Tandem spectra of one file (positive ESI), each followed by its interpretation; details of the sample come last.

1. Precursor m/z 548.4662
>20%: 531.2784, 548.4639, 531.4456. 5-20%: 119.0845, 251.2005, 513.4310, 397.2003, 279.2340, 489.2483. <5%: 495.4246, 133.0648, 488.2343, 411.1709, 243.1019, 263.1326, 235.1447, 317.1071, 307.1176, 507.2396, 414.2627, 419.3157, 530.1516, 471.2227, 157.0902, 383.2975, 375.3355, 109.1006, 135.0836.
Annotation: Unknown. Elutes at 3.6 min.

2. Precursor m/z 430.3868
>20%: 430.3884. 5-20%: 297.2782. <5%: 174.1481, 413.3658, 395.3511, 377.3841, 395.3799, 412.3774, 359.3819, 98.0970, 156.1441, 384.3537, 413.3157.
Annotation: The ion is C25H52NO4+. Class: Fatty Acyls. Estimated probability 0.97. Elutes at 4.0 min.
Assigned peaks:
- 430.3884 C25H52NO4+ (precursor)
- 412.3774 C25H50NO3+ loss of H2O
- 395.3511 C25H47O3+ loss of H2O + NH3
- 297.2782 C19H37O2+
- 174.1481 C9H20NO2+

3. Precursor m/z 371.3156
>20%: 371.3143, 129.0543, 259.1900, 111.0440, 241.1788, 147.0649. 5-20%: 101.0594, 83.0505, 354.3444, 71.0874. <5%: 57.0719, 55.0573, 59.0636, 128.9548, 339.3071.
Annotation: [M+H]+, C22H42O4, CCCCC(CC)COC(=O)CCCCC(=O)OCC(CC)CCCC, Di(2-ethylhexyl) adipate [level 2]. Elutes at 4.2 min.
Assigned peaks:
- 371.3143 C22H43O4+ (precursor)
- 259.1900 C14H27O4+ (*OC(=O)CCCCC(=O)OCC(CC)CCCC)
- 241.1788 C14H25O3+ (*C(=O)CCCCC(=O)OCC(CC)CCCC)
- 147.0649 C6H11O4+
- 129.0543 C6H9O3+
- 111.0440 C6H7O2+
- 101.0594 C5H9O2+

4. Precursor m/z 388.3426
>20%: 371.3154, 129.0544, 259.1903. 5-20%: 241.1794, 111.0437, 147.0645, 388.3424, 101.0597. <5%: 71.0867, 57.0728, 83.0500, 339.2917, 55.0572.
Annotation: The ion is C22H46NO4+. Estimated probability 1.00. Elutes at 4.2 min.
Assigned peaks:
- 388.3424 C22H46NO4+ (precursor)
- 371.3154 C22H43O4+ loss of NH3
- 259.1903 C14H27O4+
- 147.0645 C6H11O4+
- 129.0544 C6H9O3+
- 111.0437 C6H7O2+
- 101.0597 C5H9O2+

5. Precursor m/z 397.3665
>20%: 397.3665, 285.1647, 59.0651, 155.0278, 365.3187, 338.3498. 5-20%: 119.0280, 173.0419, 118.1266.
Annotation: Unknown. Elutes at 4.2 min.

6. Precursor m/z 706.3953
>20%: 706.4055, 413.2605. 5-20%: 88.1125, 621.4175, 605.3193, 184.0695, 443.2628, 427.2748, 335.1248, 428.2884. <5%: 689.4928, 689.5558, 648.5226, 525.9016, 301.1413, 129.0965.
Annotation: Unknown. Elutes at 4.3 min.

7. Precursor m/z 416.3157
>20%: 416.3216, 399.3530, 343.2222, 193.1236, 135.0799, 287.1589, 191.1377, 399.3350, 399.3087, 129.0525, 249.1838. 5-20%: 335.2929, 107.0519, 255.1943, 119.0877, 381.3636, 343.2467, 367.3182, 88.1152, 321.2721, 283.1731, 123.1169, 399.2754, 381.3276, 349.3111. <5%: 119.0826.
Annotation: No confident match or formula. Elutes at 4.4 min.

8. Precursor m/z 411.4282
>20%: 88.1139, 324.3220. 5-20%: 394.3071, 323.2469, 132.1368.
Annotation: No annotation. Elutes at 4.4 min.

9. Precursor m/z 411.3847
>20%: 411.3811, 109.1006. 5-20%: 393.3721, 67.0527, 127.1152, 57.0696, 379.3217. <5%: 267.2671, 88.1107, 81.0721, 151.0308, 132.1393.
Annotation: The ion is C26H51O3+. Class: Fatty Acyls. Estimated probability 1.00. Elutes at 4.6 min.
Assigned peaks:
- 411.3811 C26H51O3+ (precursor)
- 393.3721 C26H49O2+ loss of H2O
- 267.2671 C18H35O+
- 109.1006 C8H13+
- 57.0696 C4H9+

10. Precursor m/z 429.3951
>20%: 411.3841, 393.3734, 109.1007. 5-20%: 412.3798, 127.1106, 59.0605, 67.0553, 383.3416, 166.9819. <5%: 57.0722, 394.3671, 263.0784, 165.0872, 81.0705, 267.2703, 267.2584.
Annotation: Likely formula C26H52O4 ([M+H]+, ion C26H53O4+). Estimated probability 0.99. Elutes at 4.6 min.
Assigned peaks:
- 411.3841 C26H51O3+ loss of H2O
- 393.3734 C26H49O2+ loss of 2 H2O
- 127.1106 C8H15O+
- 109.1007 C8H13+

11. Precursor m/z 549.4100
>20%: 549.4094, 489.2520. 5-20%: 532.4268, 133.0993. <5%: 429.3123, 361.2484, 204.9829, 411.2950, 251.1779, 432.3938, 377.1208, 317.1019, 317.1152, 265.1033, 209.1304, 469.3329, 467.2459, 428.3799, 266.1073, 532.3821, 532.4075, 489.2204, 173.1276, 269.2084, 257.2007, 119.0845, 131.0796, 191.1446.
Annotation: No annotation. Elutes at 4.6 min.

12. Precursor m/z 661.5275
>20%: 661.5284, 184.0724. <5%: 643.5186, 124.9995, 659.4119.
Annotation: Likely formula C36H73N2O6P ([M+H]+, ion C36H74N2O6P+). Class: Sphingolipids. Estimated probability 0.99. Elutes at 4.7 min.
Assigned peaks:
- 661.5284 C36H74N2O6P+ (precursor)
- 184.0724 C5H15NO4P+

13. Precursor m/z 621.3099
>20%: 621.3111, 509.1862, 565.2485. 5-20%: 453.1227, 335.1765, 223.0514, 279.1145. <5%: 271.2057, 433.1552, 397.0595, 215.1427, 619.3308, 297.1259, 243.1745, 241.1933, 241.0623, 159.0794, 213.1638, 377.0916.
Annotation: Likely formula C33H50O7P2 ([M+H]+, ion C33H51O7P2+). Class: Benzene and substituted derivatives. Estimated probability 0.94. Elutes at 4.8 min.
Structure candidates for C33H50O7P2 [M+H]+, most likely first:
- CC(C)(C)c1ccc(OP2OCC3(CO2)COP(=O)(Oc2ccc(C(C)(C)C)cc2C(C)(C)C)OC3)c(C(C)(C)C)c1, p=30%
- CC(C)(C)c1ccc(OP2(=O)OCC3(CO2)COP(=O)(c2ccc(C(C)(C)C)cc2C(C)(C)C)OC3)c(C(C)(C)C)c1 (in silico), p=4%
- something else, p=66%
Assigned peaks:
- 621.3111 C33H51O7P2+ (precursor)
- 565.2485 C29H43O7P2+ loss of C4H8
- 509.1862 C25H35O7P2+
- 453.1227 C21H27O7P2+
- 433.1552 C19H31O7P2+
- 397.0595 C17H19O7P2+
- 335.1765 C19H28O3P+
- 279.1145 C15H20O3P+
- 271.2057 C19H27O+
- 223.0514 C11H12O3P+
- 215.1427 C15H19O+

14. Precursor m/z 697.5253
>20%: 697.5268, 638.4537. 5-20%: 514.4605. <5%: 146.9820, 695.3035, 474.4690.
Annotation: Lipid SM 32:1;O2 (C37H75N2O6P, [M+Na]+); chains and positions are not fixed. Estimated probability 0.96. Elutes at 5.1 min.
Assigned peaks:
- 697.5268 C37H75N2NaO6P+ (precursor)
- 638.4537 C34H66NNaO6P+ loss of C3H9N

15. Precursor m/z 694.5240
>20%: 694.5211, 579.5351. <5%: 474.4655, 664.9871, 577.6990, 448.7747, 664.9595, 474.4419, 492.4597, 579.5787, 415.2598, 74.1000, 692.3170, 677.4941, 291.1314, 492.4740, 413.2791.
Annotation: Unknown. Elutes at 5.1 min.

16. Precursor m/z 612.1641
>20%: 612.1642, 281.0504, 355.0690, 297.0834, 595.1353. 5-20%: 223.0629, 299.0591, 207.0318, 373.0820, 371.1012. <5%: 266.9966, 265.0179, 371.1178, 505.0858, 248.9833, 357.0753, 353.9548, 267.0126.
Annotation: Unknown. Elutes at 5.3 min.

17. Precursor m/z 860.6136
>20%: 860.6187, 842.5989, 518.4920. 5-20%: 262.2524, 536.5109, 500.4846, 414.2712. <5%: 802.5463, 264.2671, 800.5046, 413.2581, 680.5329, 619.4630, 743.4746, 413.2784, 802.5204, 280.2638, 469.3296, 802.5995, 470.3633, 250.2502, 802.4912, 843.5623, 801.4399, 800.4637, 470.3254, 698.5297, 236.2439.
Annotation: C46H85NO13, [M+H]+: Hex2Cer 34:2;O2 or an isomer (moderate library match). Elutes at 5.4 min.
Assigned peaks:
- 842.5989 C46H84NO12+ loss of H2O
- 518.4920 C34H64NO2+
- 500.4846 C34H62NO+
- 280.2638 C18H34NO+
- 264.2671 C18H34N+
- 262.2524 C18H32N+

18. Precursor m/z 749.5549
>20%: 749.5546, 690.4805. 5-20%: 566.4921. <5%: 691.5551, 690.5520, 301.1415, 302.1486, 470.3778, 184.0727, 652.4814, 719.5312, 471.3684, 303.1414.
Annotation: Likely formula C41H79N2O6P ([M+Na]+, ion C41H79N2NaO6P+). Class: Sphingolipids. Estimated probability 0.97. Elutes at 5.5 min.
Assigned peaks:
- 749.5546 C41H79N2NaO6P+ (precursor)
- 690.5520 C40H78NNaO4P+ loss of CHNO2
- 690.4805 C38H70NNaO6P+ loss of C3H9N
- 302.1486 C12H26NNaO4P+

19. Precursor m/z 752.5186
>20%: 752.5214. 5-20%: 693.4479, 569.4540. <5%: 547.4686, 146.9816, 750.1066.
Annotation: Likely formula C40H76NO8P ([M+Na]+, ion C40H76NNaO8P+). Class: Glycerophospholipids. Estimated probability 0.98. Elutes at 5.6 min.
Assigned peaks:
- 752.5214 C40H76NNaO8P+ (precursor)
- 693.4479 C37H67NaO8P+ loss of C3H9N
- 146.9816 C2H5NaO4P+

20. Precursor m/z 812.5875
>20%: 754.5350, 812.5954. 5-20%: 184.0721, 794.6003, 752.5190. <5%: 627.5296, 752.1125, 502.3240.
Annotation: No confident match or formula. Elutes at 5.6 min.

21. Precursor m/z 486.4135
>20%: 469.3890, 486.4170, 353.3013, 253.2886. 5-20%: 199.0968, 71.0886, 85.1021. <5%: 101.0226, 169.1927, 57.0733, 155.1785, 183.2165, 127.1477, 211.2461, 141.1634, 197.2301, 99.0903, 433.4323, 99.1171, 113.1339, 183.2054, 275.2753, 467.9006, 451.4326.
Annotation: Likely formula C28H52O5 ([M+NH4]+, ion C28H56NO5+). Estimated probability 0.97. Elutes at 5.7 min.
Assigned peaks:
- 486.4170 C28H56NO5+ (precursor)
- 469.3890 C28H53O5+ loss of NH3
- 253.2886 C18H37+
- 199.0968 C10H15O4+
- 101.0226 C4H5O3+

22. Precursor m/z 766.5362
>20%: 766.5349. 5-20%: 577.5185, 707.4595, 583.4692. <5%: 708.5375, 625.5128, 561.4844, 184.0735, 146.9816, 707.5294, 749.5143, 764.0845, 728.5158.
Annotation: The ion is C41H78NNaO8P+. Class: Glycerophospholipids. Estimated probability 0.95. Elutes at 5.9 min.
Assigned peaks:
- 766.5349 C41H78NNaO8P+ (precursor)
- 728.5158 C38H76NNaO8P+ loss of C3H2
- 707.4595 C38H69NaO8P+ loss of C3H9N
- 625.5128 C39H70NaO4+
- 146.9816 C2H5NaO4P+

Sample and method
Run type: pooled QC
Method: positive mode QTOF
Data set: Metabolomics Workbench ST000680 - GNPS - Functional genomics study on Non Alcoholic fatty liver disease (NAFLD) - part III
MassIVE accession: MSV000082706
